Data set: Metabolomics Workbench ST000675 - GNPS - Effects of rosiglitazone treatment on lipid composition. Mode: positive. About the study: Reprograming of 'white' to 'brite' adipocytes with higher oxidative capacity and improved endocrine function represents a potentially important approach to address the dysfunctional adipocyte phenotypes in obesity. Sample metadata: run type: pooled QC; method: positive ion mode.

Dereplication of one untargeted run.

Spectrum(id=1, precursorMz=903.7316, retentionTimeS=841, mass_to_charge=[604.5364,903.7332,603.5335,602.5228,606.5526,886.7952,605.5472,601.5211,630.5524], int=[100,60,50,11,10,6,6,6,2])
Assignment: Unassigned.

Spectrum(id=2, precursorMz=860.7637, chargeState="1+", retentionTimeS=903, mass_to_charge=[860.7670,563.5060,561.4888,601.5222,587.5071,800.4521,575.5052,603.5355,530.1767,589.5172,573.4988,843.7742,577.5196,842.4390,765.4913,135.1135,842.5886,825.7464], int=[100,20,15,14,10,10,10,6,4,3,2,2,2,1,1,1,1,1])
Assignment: Ion C54H102NO6+, likely [M+NH4]+ of C54H98O6; structure open. Class: Glycerolipids. (p = 0.95).
Fragment ions: 860.7670 C54H102NO6+ precursor; 603.5355 C39H71O4+; 601.5222 C39H69O4+; 589.5172 C38H69O4+; 587.5071 C38H67O4+; 577.5196 C37H69O4+; 575.5052 C37H67O4+; 563.5060 C36H67O4+; 561.4888 C36H65O4+

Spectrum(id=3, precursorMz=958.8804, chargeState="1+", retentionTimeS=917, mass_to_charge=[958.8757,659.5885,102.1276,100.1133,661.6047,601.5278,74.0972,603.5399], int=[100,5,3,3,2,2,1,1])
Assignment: Ion formula C61H116NO6+; adduct and structure open. Class: Glycerolipids. (p = 0.98).
Fragment ions: 958.8757 C61H116NO6+ precursor; 661.6047 C42H79NO4+•; 659.5885 C42H77NO4+•

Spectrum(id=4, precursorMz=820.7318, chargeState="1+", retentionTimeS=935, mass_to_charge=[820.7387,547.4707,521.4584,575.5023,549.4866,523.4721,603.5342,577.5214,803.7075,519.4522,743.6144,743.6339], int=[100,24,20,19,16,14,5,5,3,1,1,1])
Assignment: Ion C51H98NO6+, likely [M+NH4]+ of C51H94O6; structure open. Class: Glycerolipids. (p = 0.99).
Fragment ions: 820.7387 C51H98NO6+ precursor; 603.5342 C39H71O4+; 577.5214 C37H69O4+; 575.5023 C37H67O4+; 549.4866 C35H65O4+; 547.4707 C35H63O4+; 523.4721 C33H63O4+; 521.4584 C33H61O4+

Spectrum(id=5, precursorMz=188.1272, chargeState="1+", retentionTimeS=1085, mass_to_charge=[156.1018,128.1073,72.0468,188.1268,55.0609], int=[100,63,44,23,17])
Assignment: Ion C9H18NO3+, likely [M+H]+ of C9H17NO3; structure open. (p = 0.96).
Fragment ions: 188.1268 C9H18NO3+ precursor; 156.1018 C8H14NO2+; 128.1073 C7H14NO+
Structure candidates for C9H17NO3 [M+H]+, most likely first: methyl 6-(dimethylamino)-6-oxohexanoate, COC(=O)CCCCC(=O)N(C)C: 7%; 7-(dimethylamino)-7-oxoheptanoic acid, CN(C)C(=O)CCCCCC(=O)O: 6%; methyl 5-(dimethylamino)-2-methyl-5-oxopentanoate, COC(=O)C(C)CCC(=O)N(C)C: 5%; not listed: 82%
